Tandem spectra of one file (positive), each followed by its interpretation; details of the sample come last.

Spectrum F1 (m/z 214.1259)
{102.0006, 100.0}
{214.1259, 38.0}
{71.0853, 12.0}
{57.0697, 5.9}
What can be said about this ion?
C11H19NOS, seen as [M+H]+; assigned to Octhilinone, CCCCCCCCn1sccc1=O. Estimated probability 0.97. Retention time: 913 s.
Candidates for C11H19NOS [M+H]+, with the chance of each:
  Octhilinone, CCCCCCCCn1sccc1=O 0.97
  none of these 0.03
Peaks:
  57.0697 = C4H9+ from *CCCC
  71.0853 = C5H11+ from *CCCCC
  102.0006 = C3H4NOS+
  214.1259 = precursor

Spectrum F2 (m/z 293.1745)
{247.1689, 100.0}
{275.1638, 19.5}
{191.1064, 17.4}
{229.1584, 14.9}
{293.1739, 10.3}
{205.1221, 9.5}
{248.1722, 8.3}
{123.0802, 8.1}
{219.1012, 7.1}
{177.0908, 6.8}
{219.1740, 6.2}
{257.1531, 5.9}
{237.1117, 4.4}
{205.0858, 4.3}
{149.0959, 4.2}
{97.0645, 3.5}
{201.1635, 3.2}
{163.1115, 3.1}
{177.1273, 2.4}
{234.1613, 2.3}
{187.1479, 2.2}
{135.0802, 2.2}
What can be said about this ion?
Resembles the [M+H]+ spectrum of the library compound (CC(C(=O)O)=C1CCC2(C)CCC(O)C(C)C2C1=O, m/z 267.1591); the precursor differs by +C2H2. Likely C17H24O4, observed as [M+H]+. Treat the relationship as a lead only. Retention time: 916 s.
Peaks:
  97.0645 = C6H9O+
  123.0802 = C8H11O+
  135.0802 = C9H11O+
  149.0959 = C10H13O+
  163.1115 = C11H15O+
  187.1479 = C14H19+
  201.1635 = C15H21+ (loss of C2H4O4)
  219.1740 = C15H23O+ (loss of C2H2O3)
  229.1584 = C16H21O+ (loss of CH2O2 + H2O)
  247.1689 = C16H23O2+ (loss of CH2O2)
  257.1531 = C17H21O2+ (loss of 2 H2O)
  275.1638 = C17H23O3+ (loss of H2O)
  293.1739 = precursor

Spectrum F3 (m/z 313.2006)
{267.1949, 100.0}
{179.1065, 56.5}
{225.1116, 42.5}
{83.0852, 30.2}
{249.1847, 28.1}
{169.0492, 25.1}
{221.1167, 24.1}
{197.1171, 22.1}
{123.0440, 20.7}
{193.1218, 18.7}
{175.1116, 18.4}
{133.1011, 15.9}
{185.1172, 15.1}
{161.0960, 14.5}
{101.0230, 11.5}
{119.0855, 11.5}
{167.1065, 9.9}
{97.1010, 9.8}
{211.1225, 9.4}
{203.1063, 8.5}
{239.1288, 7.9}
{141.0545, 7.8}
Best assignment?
Ion formula C17H29O5+; adduct and structure open. Estimated probability 0.99. Retention time: 916 s.
Peaks:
  83.0852 = C6H11+
  97.1010 = C7H13+
  101.0230 = C4H5O3+
  119.0855 = C9H11+
  123.0440 = C7H7O2+
  133.1011 = C10H13+
  141.0545 = C7H9O3+
  161.0960 = C11H13O+
  167.1065 = C10H15O2+
  169.0492 = C8H9O4+
  179.1065 = C11H15O2+
  185.1172 = C10H17O3+
  193.1218 = C12H17O2+
  197.1171 = C11H17O3+
  225.1116 = C12H17O4+ (loss of C5H12O)
  249.1847 = C16H25O2+ (loss of CH2O2 + H2O)
  267.1949 = C16H27O3+ (loss of CH2O2)

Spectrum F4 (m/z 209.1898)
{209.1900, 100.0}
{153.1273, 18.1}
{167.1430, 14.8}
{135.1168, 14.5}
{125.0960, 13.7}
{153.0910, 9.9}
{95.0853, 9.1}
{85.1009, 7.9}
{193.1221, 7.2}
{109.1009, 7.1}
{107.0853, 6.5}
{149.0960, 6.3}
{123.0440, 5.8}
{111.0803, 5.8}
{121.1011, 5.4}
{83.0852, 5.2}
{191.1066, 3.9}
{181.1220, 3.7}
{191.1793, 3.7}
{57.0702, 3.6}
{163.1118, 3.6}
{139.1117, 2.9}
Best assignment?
Ion formula C14H25O+; adduct and structure open. Estimated probability 1.00. Retention time: 924 s.
Peaks:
  57.0702 = C4H9+
  83.0852 = C6H11+
  85.1009 = C6H13+
  95.0853 = C7H11+
  107.0853 = C8H11+
  109.1009 = C8H13+
  111.0803 = C7H11O+ (loss of C7H14)
  121.1011 = C9H13+ (loss of C5H12O)
  125.0960 = C8H13O+ (loss of C6H12)
  135.1168 = C10H15+ (loss of C4H10O)
  139.1117 = C9H15O+ (loss of C5H10)
  153.1273 = C10H17O+ (loss of C4H8)
  167.1430 = C11H19O+ (loss of C3H6)
  191.1793 = C14H23+ (loss of H2O)
  209.1900 = precursor

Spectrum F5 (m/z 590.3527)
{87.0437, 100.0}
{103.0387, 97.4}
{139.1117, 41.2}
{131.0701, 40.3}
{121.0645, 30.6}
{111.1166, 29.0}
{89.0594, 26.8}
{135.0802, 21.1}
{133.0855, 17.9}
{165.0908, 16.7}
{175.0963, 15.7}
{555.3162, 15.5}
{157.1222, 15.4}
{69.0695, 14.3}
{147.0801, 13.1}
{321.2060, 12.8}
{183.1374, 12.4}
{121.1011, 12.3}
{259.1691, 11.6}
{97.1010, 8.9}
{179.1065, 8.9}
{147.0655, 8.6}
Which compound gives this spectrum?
C29H52NO11+; most likely C29H48O11 as [M+NH4]+. No structure assigned. Estimated probability 0.97. Retention time: 925 s.
Peaks:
  69.0695 = C5H9+
  87.0437 = C4H7O2+
  89.0594 = C4H9O2+
  97.1010 = C7H13+
  103.0387 = C4H7O3+
  111.1166 = C8H15+
  121.0645 = C8H9O+
  121.1011 = C9H13+
  131.0701 = C6H11O3+
  133.0855 = C6H13O3+
  135.0802 = C9H11O+
  139.1117 = C9H15O+
  147.0655 = C6H11O4+
  147.0801 = C10H11O+
  157.1222 = C9H17O2+
  165.0908 = C10H13O2+
  175.0963 = C8H15O4+
  179.1065 = C11H15O2+
  183.1374 = C11H19O2+
  259.1691 = C17H23O2+
  321.2060 = C19H29O4+
  555.3162 = C29H47O10+ (loss of H2O + NH3)

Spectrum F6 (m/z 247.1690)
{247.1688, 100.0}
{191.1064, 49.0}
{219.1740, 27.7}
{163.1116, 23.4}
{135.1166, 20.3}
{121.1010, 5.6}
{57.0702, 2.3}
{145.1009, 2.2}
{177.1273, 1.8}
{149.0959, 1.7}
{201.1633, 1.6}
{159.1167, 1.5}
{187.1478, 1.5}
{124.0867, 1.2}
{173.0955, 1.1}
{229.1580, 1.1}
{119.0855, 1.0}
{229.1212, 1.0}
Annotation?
Ion formula C16H23O2+; adduct and structure open. Estimated probability 1.00. Retention time: 930 s.
Peaks:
  57.0702 = C4H9+
  121.1010 = C9H13+
  135.1166 = C10H15+
  145.1009 = C11H13+
  163.1116 = C11H15O+ (loss of C5H8O)
  191.1064 = C12H15O2+ (loss of C4H8)
  219.1740 = C15H23O+ (loss of CO)
  247.1688 = precursor

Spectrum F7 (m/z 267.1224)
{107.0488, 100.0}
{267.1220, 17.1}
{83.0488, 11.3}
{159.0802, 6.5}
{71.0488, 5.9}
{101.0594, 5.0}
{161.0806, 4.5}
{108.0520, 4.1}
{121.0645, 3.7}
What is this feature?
Ion formula C14H19O5+; adduct and structure open. Estimated probability 0.99. Retention time: 930 s.
Peaks:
  71.0488 = C4H7O+
  83.0488 = C5H7O+
  101.0594 = C5H9O2+
  107.0488 = C7H7O+
  159.0802 = C11H11O+
  161.0806 = C7H13O4+
  267.1220 = precursor

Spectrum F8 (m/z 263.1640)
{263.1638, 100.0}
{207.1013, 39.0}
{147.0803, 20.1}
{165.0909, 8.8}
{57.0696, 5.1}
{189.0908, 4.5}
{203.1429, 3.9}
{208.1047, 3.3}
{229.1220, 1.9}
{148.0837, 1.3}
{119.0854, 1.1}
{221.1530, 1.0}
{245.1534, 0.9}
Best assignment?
Ion formula C16H23O3+; adduct and structure open. Estimated probability 1.00. Retention time: 934 s.
Peaks:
  57.0696 = C4H9+
  147.0803 = C10H11O+
  165.0909 = C10H13O2+ (loss of C6H10O)
  189.0908 = C12H13O2+ (loss of C4H10O)
  203.1429 = C14H19O+ (loss of C2H4O2)
  207.1013 = C12H15O3+ (loss of C4H8)
  229.1220 = C15H17O2+ (loss of CH6O)
  263.1638 = precursor

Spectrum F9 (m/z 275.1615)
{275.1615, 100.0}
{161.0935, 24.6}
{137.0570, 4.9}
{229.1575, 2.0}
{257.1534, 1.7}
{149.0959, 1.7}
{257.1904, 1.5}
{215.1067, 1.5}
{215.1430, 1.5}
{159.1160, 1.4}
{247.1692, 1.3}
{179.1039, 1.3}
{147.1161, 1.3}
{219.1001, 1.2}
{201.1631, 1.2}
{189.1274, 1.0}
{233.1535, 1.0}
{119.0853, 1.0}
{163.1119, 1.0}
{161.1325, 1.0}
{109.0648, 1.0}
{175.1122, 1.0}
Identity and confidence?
C15H24NaO3+; most likely C15H24O3 as [M+Na]+. No structure assigned. Class: Prenol lipids. Estimated probability 0.95. Retention time: 935 s.
Peaks:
  119.0853 = C9H11+
  137.0570 = C6H10NaO2+
  147.1161 = C11H15+
  149.0959 = C10H13O+
  159.1160 = C12H15+
  161.0935 = C9H14NaO+
  163.1119 = C11H15O+
  179.1039 = C9H16NaO2+ (loss of C6H8O)
  189.1274 = C13H17O+ (loss of C2H7NaO2)
  201.1631 = C15H21+ (loss of H3NaO3)
  215.1430 = C15H19O+ (loss of H5NaO2)
  233.1535 = C15H21O2+ (loss of H3NaO)
  275.1615 = precursor

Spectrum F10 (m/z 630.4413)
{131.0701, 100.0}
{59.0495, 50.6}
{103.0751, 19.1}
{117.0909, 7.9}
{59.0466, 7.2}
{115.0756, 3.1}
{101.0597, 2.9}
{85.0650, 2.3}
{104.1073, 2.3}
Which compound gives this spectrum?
C30H64NO12+; most likely C30H60O12 as [M+NH4]+. No structure assigned. Estimated probability 0.91. Retention time: 937 s.
Candidates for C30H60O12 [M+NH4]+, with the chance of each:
  CC(O)COC(C)COC(C)COC(C)COC(C)COC(C)COC(C)COC(C)COC(C)COC(C)C(=O)O (in silico) 0.09
  CC(O)COC(C)COC(C)COC(C)COC(C)COC(C)COC(C)COC(C)COC(C)COCCC(=O)O 0.06
  none of these 0.85
Peaks:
  59.0495 = C3H7O+
  103.0751 = C5H11O2+
  117.0909 = C6H13O2+
  131.0701 = C6H11O3+

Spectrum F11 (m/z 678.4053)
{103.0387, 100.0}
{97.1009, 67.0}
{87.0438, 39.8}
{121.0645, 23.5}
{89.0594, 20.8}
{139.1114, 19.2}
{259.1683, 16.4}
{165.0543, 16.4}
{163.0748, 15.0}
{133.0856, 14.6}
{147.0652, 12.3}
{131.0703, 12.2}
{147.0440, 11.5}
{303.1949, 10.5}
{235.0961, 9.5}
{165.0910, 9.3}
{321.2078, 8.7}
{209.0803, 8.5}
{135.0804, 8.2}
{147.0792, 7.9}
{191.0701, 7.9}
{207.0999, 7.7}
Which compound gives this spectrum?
C33H60NO13+; most likely C33H56O13 as [M+NH4]+. No structure assigned. Estimated probability 0.91. Retention time: 939 s.
Peaks:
  87.0438 = C4H7O2+
  89.0594 = C4H9O2+
  97.1009 = C7H13+
  103.0387 = C4H7O3+
  121.0645 = C8H9O+
  131.0703 = C6H11O3+
  133.0856 = C6H13O3+
  135.0804 = C9H11O+
  139.1114 = C9H15O+
  147.0440 = C9H7O2+
  147.0652 = C6H11O4+
  163.0748 = C10H11O2+
  165.0543 = C9H9O3+
  165.0910 = C10H13O2+
  191.0701 = C11H11O3+
  209.0803 = C11H13O4+
  235.0961 = C13H15O4+
  259.1683 = C17H23O2+
  303.1949 = C19H27O3+

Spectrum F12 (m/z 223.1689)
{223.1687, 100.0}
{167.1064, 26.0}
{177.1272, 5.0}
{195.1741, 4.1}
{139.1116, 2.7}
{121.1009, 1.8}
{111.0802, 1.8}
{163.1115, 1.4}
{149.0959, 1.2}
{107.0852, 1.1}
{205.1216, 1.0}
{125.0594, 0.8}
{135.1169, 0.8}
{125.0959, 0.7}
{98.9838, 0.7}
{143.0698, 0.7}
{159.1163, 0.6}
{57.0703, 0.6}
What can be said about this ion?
Ion formula C14H23O2+; adduct and structure open. Estimated probability 0.99. Retention time: 941 s.
Peaks:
  107.0852 = C8H11+
  111.0802 = C7H11O+
  121.1009 = C9H13+
  139.1116 = C9H15O+ (loss of C5H8O)
  149.0959 = C10H13O+ (loss of C4H10O)
  163.1115 = C11H15O+ (loss of C3H8O)
  167.1064 = C10H15O2+ (loss of C4H8)
  177.1272 = C12H17O+ (loss of C2H6O)
  195.1741 = C13H23O+ (loss of CO)
  223.1687 = precursor

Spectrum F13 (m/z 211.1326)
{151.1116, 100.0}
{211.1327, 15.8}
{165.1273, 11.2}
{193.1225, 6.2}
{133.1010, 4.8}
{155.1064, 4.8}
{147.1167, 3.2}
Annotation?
C12H19O3+; most likely C12H18O3 as [M+H]+. No structure assigned. Estimated probability 0.92. Retention time: 945 s.
Candidates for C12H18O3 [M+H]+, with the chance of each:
  Jasmonic acid, CCC=CCC1C(=O)CCC1CC(=O)O 0.18
  CCCc1oc(CCC(=O)O)c(C)c1C (in silico) 0.09
  none of these 0.73
Peaks:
  133.1010 = C10H13+ (loss of C2H6O3)
  151.1116 = C10H15O+ (loss of C2H4O2)
  155.1064 = C9H15O2+ (loss of C3H4O)
  165.1273 = C11H17O+ (loss of CH2O2)
  193.1225 = C12H17O2+ (loss of H2O)
  211.1327 = precursor

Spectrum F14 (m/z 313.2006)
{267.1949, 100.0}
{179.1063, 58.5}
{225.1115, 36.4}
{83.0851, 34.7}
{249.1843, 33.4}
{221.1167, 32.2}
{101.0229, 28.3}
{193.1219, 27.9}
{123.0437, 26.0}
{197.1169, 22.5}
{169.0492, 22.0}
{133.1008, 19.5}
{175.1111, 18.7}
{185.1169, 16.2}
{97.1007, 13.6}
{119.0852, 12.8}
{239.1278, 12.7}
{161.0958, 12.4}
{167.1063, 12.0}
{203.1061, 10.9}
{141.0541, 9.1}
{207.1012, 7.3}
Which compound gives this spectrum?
Ion formula C17H29O5+; adduct and structure open. Estimated probability 0.99. Retention time: 946 s.
Peaks:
  83.0851 = C6H11+
  97.1007 = C7H13+
  101.0229 = C4H5O3+
  119.0852 = C9H11+
  123.0437 = C7H7O2+
  133.1008 = C10H13+
  141.0541 = C7H9O3+
  161.0958 = C11H13O+
  167.1063 = C10H15O2+
  169.0492 = C8H9O4+
  179.1063 = C11H15O2+
  185.1169 = C10H17O3+
  193.1219 = C12H17O2+
  197.1169 = C11H17O3+
  225.1115 = C12H17O4+ (loss of C5H12O)
  239.1278 = C13H19O4+ (loss of C4H10O)
  249.1843 = C16H25O2+ (loss of CH2O2 + H2O)
  267.1949 = C16H27O3+ (loss of CH2O2)

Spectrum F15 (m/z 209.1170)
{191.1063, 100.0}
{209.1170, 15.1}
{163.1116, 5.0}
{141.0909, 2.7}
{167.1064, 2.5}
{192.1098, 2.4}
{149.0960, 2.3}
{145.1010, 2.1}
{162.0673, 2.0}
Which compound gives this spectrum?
C12H17O3+; most likely C12H16O3 as [M+H]+. No structure assigned. Estimated probability 0.97. Retention time: 947 s.
Peaks:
  163.1116 = C11H15O+ (loss of CH2O2)
  191.1063 = C12H15O2+ (loss of H2O)
  209.1170 = precursor

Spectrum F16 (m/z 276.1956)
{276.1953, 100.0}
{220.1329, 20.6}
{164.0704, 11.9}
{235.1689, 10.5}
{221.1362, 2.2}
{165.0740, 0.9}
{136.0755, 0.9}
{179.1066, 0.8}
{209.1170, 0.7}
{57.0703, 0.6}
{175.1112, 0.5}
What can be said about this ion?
Ion formula C17H26NO2+; adduct and structure open. Estimated probability 1.00. Retention time: 949 s.
Peaks:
  136.0755 = C8H10NO+
  164.0704 = C9H10NO2+
  220.1329 = C13H18NO2+ (loss of C4H8)
  235.1689 = C15H23O2+ (loss of C2H3N)
  276.1953 = precursor

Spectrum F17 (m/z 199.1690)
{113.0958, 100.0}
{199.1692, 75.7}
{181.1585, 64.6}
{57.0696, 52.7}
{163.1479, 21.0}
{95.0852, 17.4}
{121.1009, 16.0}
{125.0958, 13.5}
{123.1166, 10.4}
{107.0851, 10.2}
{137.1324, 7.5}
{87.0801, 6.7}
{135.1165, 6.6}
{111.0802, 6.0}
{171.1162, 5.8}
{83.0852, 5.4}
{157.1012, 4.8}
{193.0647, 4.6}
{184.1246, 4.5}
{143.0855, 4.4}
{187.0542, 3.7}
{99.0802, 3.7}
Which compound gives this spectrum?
Ion formula C12H23O2+; adduct and structure open. Estimated probability 1.00. Retention time: 950 s.
Peaks:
  57.0696 = C4H9+
  83.0852 = C6H11+
  87.0801 = C5H11O+
  95.0852 = C7H11+
  107.0851 = C8H11+ (loss of C4H12O2)
  111.0802 = C7H11O+ (loss of C5H12O)
  113.0958 = C7H13O+ (loss of C5H10O)
  121.1009 = C9H13+ (loss of C3H10O2)
  123.1166 = C9H15+ (loss of C3H8O2)
  125.0958 = C8H13O+ (loss of C4H10O)
  135.1165 = C10H15+ (loss of C2H8O2)
  137.1324 = C10H17+ (loss of C2H6O2)
  163.1479 = C12H19+ (loss of 2 H2O)
  181.1585 = C12H21O+ (loss of H2O)
  199.1692 = precursor

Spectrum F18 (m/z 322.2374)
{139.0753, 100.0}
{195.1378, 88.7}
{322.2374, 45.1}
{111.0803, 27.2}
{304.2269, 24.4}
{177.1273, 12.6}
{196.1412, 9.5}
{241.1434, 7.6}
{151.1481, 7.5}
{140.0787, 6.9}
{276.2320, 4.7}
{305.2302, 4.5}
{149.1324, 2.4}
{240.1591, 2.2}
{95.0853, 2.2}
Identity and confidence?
C19H32NO3+; most likely C19H31NO3 as [M+H]+. No structure assigned. Estimated probability 0.99. Retention time: 954 s.
Peaks:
  111.0803 = C7H11O+
  139.0753 = C8H11O2+
  151.1481 = C11H19+
  177.1273 = C12H17O+
  195.1378 = C12H19O2+
  276.2320 = C18H30NO+ (loss of CH2O2)
  304.2269 = C19H30NO2+ (loss of H2O)
  322.2374 = precursor

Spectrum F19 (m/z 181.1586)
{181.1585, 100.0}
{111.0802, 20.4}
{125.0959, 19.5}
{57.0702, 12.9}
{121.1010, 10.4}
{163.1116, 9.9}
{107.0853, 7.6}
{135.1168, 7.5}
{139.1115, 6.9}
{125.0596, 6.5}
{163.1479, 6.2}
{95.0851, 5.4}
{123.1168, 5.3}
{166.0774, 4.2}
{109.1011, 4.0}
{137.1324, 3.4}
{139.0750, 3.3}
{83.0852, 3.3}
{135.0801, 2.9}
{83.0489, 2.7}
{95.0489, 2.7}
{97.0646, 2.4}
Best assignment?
Ion formula C12H21O+; adduct and structure open. Estimated probability 0.99. Retention time: 954 s.
Peaks:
  57.0702 = C4H9+
  83.0489 = C5H7O+ (loss of C7H14)
  83.0852 = C6H11+ (loss of C6H10O)
  95.0489 = C6H7O+ (loss of C6H14)
  95.0851 = C7H11+ (loss of C5H10O)
  97.0646 = C6H9O+ (loss of C6H12)
  107.0853 = C8H11+ (loss of C4H10O)
  109.1011 = C8H13+ (loss of C4H8O)
  111.0802 = C7H11O+ (loss of C5H10)
  121.1010 = C9H13+ (loss of C3H8O)
  123.1168 = C9H15+ (loss of C3H6O)
  125.0959 = C8H13O+ (loss of C4H8)
  135.1168 = C10H15+ (loss of C2H6O)
  137.1324 = C10H17+ (loss of C2H4O)
  139.1115 = C9H15O+ (loss of C3H6)
  163.1479 = C12H19+ (loss of H2O)
  181.1585 = precursor

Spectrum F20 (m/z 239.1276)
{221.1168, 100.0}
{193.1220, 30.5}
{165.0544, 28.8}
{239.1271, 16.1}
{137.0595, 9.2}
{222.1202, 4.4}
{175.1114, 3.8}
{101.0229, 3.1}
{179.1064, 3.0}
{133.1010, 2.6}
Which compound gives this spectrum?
Ion formula C13H19O4+; adduct and structure open. Estimated probability 1.00. Retention time: 962 s.
Peaks:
  137.0595 = C8H9O2+
  165.0544 = C9H9O3+ (loss of C4H10O)
  193.1220 = C12H17O2+ (loss of CH2O2)
  221.1168 = C13H17O3+ (loss of H2O)
  239.1271 = precursor

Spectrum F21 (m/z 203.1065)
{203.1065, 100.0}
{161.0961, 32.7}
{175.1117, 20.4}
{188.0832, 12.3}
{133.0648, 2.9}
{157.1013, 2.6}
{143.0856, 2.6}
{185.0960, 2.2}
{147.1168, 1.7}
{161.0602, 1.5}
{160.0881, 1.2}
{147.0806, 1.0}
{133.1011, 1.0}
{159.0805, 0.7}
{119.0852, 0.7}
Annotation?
Ion formula C13H15O2+; adduct and structure open. Estimated probability 0.99. Retention time: 963 s.
Peaks:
  133.0648 = C9H9O+ (loss of C4H6O)
  143.0856 = C11H11+ (loss of C2H4O2)
  147.1168 = C11H15+ (loss of C2O2)
  157.1013 = C12H13+ (loss of CH2O2)
  161.0602 = C10H9O2+ (loss of C3H6)
  161.0961 = C11H13O+ (loss of C2H2O)
  175.1117 = C12H15O+ (loss of CO)
  185.0960 = C13H13O+ (loss of H2O)
  188.0832 = C12H12O2+•
  203.1065 = precursor

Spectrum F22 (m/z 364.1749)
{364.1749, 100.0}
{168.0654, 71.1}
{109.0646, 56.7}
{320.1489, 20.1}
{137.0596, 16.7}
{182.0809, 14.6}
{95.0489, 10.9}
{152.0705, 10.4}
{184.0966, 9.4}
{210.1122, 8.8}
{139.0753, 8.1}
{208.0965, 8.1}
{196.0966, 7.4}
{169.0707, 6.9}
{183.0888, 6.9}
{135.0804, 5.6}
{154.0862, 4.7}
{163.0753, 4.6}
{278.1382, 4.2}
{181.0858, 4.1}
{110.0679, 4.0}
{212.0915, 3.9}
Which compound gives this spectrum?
Ion formula C19H26NO6+; adduct and structure open. Estimated probability 0.94. Retention time: 966 s.
Peaks:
  95.0489 = C6H7O+
  109.0646 = C7H9O+
  135.0804 = C9H11O+
  137.0596 = C8H9O2+
  139.0753 = C8H11O2+
  152.0705 = C8H10NO2+
  154.0862 = C8H12NO2+
  163.0753 = C10H11O2+
  168.0654 = C8H10NO3+
  181.0858 = C10H13O3+
  182.0809 = C9H12NO3+
  184.0966 = C9H14NO3+
  196.0966 = C10H14NO3+
  208.0965 = C11H14NO3+
  210.1122 = C11H16NO3+
  212.0915 = C10H14NO4+
  278.1382 = C15H20NO4+ (loss of C4H6O2)
  320.1489 = C17H22NO5+ (loss of C2H4O)
  364.1749 = precursor

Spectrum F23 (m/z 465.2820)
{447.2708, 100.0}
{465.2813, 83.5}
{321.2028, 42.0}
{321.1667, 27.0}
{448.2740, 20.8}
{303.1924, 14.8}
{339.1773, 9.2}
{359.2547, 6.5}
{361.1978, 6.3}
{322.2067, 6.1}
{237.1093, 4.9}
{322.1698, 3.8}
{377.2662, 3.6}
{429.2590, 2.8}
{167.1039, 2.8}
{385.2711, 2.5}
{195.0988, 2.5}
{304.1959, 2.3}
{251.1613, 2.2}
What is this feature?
C24H42NaO7+; most likely C24H42O7 as [M+Na]+. No structure assigned. Estimated probability 0.97. Retention time: 970 s.
Peaks:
  237.1093 = C11H18NaO4+
  303.1924 = C17H28NaO3+
  321.1667 = C16H26NaO5+
  321.2028 = C17H30NaO4+
  339.1773 = C16H28NaO6+
  359.2547 = C21H36NaO3+
  361.1978 = C19H30NaO5+
  447.2708 = C24H40NaO6+ (loss of H2O)
  465.2813 = precursor

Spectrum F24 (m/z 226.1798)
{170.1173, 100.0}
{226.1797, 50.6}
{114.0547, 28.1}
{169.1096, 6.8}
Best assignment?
C13H24NO2+; most likely C13H23NO2 as [M+H]+. No structure assigned. Estimated probability 0.93. Retention time: 974 s.
Peaks:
  114.0547 = C5H8NO2+
  170.1173 = C9H16NO2+ (loss of C4H8)
  226.1797 = precursor

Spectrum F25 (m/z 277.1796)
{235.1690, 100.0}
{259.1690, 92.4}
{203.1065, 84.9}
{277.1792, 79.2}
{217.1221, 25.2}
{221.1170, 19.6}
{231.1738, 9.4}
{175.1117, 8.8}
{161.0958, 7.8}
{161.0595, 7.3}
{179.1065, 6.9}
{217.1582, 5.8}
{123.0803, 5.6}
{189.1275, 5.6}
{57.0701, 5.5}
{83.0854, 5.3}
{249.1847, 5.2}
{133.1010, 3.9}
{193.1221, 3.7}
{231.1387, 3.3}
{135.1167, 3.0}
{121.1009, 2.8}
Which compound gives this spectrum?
Ion formula C17H25O3+; adduct and structure open. Estimated probability 0.99. Retention time: 976 s.
Peaks:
  57.0701 = C4H9+
  83.0854 = C6H11+
  123.0803 = C8H11O+
  161.0595 = C10H9O2+
  161.0958 = C11H13O+
  175.1117 = C12H15O+
  179.1065 = C11H15O2+ (loss of C6H10O)
  189.1275 = C13H17O+ (loss of C4H8O2)
  203.1065 = C13H15O2+ (loss of C4H10O)
  217.1221 = C14H17O2+ (loss of C3H8O)
  217.1582 = C15H21O+ (loss of C2H4O2)
  221.1170 = C13H17O3+ (loss of C4H8)
  231.1738 = C16H23O+ (loss of CH2O2)
  235.1690 = C15H23O2+ (loss of C2H2O)
  249.1847 = C16H25O2+ (loss of CO)
  259.1690 = C17H23O2+ (loss of H2O)
  277.1792 = precursor

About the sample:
Source: Ostreopsis
MS platform: LTQ Orbitrap Elite
Material: culture supernatant
Extract: PPL solid phase extraction at pH 8
Data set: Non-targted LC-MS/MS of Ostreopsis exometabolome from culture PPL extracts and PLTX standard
